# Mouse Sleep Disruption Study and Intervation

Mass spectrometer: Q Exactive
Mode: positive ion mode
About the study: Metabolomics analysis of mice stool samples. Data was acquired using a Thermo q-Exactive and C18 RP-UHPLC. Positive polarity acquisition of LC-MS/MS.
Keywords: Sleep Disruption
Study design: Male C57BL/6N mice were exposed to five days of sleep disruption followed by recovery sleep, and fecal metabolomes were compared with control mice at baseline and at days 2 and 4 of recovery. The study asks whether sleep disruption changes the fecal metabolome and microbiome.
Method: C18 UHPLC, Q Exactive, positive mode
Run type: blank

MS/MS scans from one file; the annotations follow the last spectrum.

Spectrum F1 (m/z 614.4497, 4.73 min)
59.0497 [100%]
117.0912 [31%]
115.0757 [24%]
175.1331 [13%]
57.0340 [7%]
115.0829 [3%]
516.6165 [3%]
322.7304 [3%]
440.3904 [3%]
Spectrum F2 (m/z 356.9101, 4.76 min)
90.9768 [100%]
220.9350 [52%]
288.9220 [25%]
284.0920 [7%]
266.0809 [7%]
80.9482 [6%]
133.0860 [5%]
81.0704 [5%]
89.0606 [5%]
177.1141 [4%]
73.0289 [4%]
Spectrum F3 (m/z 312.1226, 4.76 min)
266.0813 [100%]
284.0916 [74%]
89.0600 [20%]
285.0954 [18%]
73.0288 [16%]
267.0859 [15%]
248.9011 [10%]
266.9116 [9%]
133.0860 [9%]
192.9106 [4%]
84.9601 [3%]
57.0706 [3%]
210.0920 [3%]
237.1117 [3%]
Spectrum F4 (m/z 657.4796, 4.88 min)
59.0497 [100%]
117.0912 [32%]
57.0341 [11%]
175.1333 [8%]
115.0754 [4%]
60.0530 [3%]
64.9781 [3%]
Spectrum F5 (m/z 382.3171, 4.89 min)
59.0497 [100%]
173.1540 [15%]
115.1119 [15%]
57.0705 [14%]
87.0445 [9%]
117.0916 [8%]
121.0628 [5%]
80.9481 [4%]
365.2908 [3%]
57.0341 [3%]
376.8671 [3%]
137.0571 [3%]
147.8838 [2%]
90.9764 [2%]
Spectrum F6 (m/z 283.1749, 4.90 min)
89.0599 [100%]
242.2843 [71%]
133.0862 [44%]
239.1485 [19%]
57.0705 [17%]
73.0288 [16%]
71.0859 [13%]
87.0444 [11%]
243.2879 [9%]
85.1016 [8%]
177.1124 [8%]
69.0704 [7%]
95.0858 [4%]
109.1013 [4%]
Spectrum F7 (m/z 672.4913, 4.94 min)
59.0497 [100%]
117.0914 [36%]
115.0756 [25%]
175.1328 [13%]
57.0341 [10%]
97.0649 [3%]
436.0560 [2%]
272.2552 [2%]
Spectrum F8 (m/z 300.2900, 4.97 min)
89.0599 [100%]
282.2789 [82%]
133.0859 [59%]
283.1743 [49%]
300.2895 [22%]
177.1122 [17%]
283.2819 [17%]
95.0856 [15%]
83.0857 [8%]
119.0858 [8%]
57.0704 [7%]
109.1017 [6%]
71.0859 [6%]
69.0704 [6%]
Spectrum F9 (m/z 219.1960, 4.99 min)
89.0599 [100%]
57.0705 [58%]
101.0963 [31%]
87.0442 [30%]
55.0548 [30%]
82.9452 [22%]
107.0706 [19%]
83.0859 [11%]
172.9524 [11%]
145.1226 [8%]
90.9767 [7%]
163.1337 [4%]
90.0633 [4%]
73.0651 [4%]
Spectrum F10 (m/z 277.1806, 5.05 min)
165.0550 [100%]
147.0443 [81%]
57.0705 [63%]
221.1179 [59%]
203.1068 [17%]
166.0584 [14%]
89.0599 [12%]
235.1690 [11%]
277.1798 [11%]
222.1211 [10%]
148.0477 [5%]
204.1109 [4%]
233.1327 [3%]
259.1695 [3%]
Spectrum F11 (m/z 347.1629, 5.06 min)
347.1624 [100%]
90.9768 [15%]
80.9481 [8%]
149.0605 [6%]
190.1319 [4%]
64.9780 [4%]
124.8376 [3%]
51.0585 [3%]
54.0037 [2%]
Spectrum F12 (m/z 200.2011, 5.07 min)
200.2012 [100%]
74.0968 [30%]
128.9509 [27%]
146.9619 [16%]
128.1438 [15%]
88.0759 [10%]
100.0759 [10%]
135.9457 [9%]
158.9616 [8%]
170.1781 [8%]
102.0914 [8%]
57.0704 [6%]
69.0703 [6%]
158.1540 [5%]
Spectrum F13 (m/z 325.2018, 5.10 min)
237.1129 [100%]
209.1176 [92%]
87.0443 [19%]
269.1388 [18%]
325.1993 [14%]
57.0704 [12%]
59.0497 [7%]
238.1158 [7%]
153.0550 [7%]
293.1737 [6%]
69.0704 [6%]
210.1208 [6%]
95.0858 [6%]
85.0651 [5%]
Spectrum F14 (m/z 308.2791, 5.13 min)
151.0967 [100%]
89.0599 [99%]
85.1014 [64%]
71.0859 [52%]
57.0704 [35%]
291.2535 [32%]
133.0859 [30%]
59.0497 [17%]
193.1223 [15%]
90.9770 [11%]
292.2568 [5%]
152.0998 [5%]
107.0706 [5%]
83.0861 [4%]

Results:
F1 (614.4497): C30H64NO11+; most likely C30H60O11 as [M+NH4]+. No structure assigned. Class: Organooxygen compounds.
Possible structures for C30H60O11 [M+NH4]+ (probability): CC(O)COC(C)COC(C)COC(C)COC(C)COC(C)COC(C)COC(C)COC(C)COCC1CO1 (in silico) 16%; CC(CO)OCC(C)OCC(C)OCC(C)OCC(C)OCC(C)OCC(C)OCC(C)OCC(C)OCC1CO1 (in silico) 6%; something else 78%
Annotated peaks: 57.0340 C3H5O+; 59.0497 C3H7O+; 115.0757 C6H11O2+; 117.0912 C6H13O2+; 175.1331 C9H19O3+
F2 (356.9101): Unassigned.
F3 (312.1226): C18H18NO4+; most likely C18H17NO4 as [M+H]+. No structure assigned.
Annotated peaks: 73.0288 C3H5O2+; 266.0813 C16H12NO3+ (loss of C2H6O); 284.0916 C16H14NO4+ (loss of C2H4)
F4 (657.4796): Best structure, with high confidence: PPG (11), CC(O)COC(C)COC(C)COC(C)COC(C)COC(C)COC(C)COC(C)COC(C)COC(C)COC(C)CO (C33H68O12, [M+H]+). Class: Organooxygen compounds. Estimated probability 0.93.
Possible structures for C33H68O12 [M+H]+ (probability): PPG (11), CC(O)COC(C)COC(C)COC(C)COC(C)COC(C)COC(C)COC(C)COC(C)COC(C)COC(C)CO 93%; something else 7%
Annotated peaks: 57.0341 C3H5O+; 59.0497 C3H7O+; 115.0754 C6H11O2+; 117.0912 C6H13O2+; 175.1333 C9H19O3+
F5 (382.3171): C19H44NO6+; most likely C19H40O6 as [M+NH4]+. No structure assigned. Class: Organooxygen compounds. Estimated probability 0.97.
Possible structures for C19H40O6 [M+NH4]+ (probability): 5,8,11,14-tetramethyl-4,7,10,13,16-pentaoxaicosan-2-ol, CCCCOCC(C)OCC(C)OCC(C)OCC(C)OCC(C)O 21%; CCCCOC(C)COC(C)COC(C)COC(C)COC(C)CO 10%; CC(C)COC(C)COC(C)COC(C)COC(C)COC(C)CO 6%; something else 63%
Annotated peaks: 57.0705 C4H9+; 59.0497 C3H7O+; 87.0445 C4H7O2+; 115.1119 C7H15O+; 117.0916 C6H13O2+; 173.1540 C10H21O2+
F6 (283.1749): The ion is C12H27O7+. Class: Organooxygen compounds. May be an in-source fragment.
Annotated peaks: 57.0705 C4H9+; 69.0704 C5H9+; 71.0859 C5H11+; 73.0288 C3H5O2+; 85.1016 C6H13+; 87.0444 C4H7O2+; 89.0599 C4H9O2+; 95.0858 C7H11+; 133.0862 C6H13O3+; 177.1124 C8H17O4+; 239.1485 C10H23O6+ (loss of C2H4O)
F7 (672.4913): C33H70NO12+; most likely C33H66O12 as [M+NH4]+. No structure assigned. Class: Organooxygen compounds.
Possible structures for C33H66O12 [M+NH4]+ (probability): CC(O)COC(C)COC(C)COC(C)COC(C)COC(C)COC(C)COC(C)COC(C)COC(C)COCC1CO1 (in silico) 8%; CC(CO)OCC(C)OCC(C)OCC(C)OCC(C)OCC(C)OCC(C)OCC(C)OCC(C)OCC(C)OCC1CO1 (in silico) 3%; something else 89%
Annotated peaks: 57.0341 C3H5O+; 59.0497 C3H7O+; 115.0756 C6H11O2+; 117.0914 C6H13O2+; 175.1328 C9H19O3+
F8 (300.2900): The ion is C18H38NO2+.
Possible structures for C18H37NO2 [M+H]+ (probability): 3-dehydro-sphinganine, CCCCCCCCCCCCCCCC(=O)C(N)CO 7%; 11-hydroxyoctadecanamide, CCCCCCCC(O)CCCCCCCCCC(N)=O 6%; 12-hydroxyoctadecanamide, CCCCCCC(O)CCCCCCCCCCC(N)=O 3%; something else 84%
Annotated peaks: 57.0704 C4H9+; 69.0704 C5H9+; 71.0859 C5H11+; 83.0857 C6H11+; 95.0856 C7H11+; 109.1017 C8H13+; 119.0858 C9H11+; 282.2789 C18H36NO+ (loss of H2O); 300.2895 C18H38NO2+ precursor
F9 (219.1960): The ion is C12H27O3+. Class: Organooxygen compounds.
Annotated peaks: 55.0548 C4H7+; 57.0705 C4H9+; 83.0859 C6H11+; 87.0442 C4H7O2+; 101.0963 C6H13O+; 107.0706 C4H11O3+; 145.1226 C8H17O2+ (loss of C4H10O); 163.1337 C8H19O3+ (loss of C4H8)
F10 (277.1806): The ion is C17H25O3+. Class: Cinnamic acids and derivatives.
Annotated peaks: 57.0705 C4H9+; 147.0443 C9H7O2+; 165.0550 C9H9O3+; 203.1068 C13H15O2+ (loss of C4H10O); 221.1179 C13H17O3+ (loss of C4H8); 235.1690 C15H23O2+ (loss of C2H2O); 277.1798 C17H25O3+ precursor
F11 (347.1629): No confident match or formula.
F12 (200.2011): C12H26NO+; most likely C12H25NO as [M+H]+. No structure assigned.
Annotated peaks: 57.0704 C4H9+; 69.0703 C5H9+; 74.0968 C4H12N+; 88.0759 C4H10NO+; 100.0759 C5H10NO+; 102.0914 C5H12NO+ (loss of C7H14); 128.1438 C8H18N+ (loss of C4H8O); 158.1540 C9H20NO+ (loss of C3H6); 200.2012 C12H26NO+ precursor
F13 (325.2018): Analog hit: pranolium | CC(C)[N+](C)(C)CC(O)COc1cccc2ccccc12 | [M+Na]+ | delta +14.0157 | +CH2. Ion formula C19H28NNaO2+. The scaffold is a hypothesis.
Annotated peaks: 57.0704 C4H9+; 209.1176 C13H16NNa+•; 237.1129 C14H16NNaO+•; 269.1388 C15H20NNaO2+•; 325.1993 C19H28NNaO2+ precursor
F14 (308.2791): C16H38NO4+; most likely C16H34O4 as [M+NH4]+. No structure assigned. Class: Organooxygen compounds. Estimated probability 0.97.
Possible structures for C16H34O4 [M+NH4]+ (probability): 2-[2-(2-decoxyethoxy)ethoxy]ethanol, CCCCCCCCCCOCCOCCOCCO 49%; 2-[2-[2-(8-methylnonoxy)ethoxy]ethoxy]ethanol, CC(C)CCCCCCCOCCOCCOCCO 14%; 2-[2-[2-(3-methylnonoxy)ethoxy]ethoxy]ethanol, CCCCCCC(C)CCOCCOCCOCCO 6%; 2-[2-[2-(7-methylnonoxy)ethoxy]ethoxy]ethanol, CCC(C)CCCCCCOCCOCCOCCO 4%; something else 27%
Annotated peaks: 57.0704 C4H9+; 59.0497 C3H7O+; 71.0859 C5H11+; 83.0861 C6H11+; 85.1014 C6H13+; 107.0706 C4H11O3+; 151.0967 C6H15O4+; 291.2535 C16H35O4+ (loss of NH3)
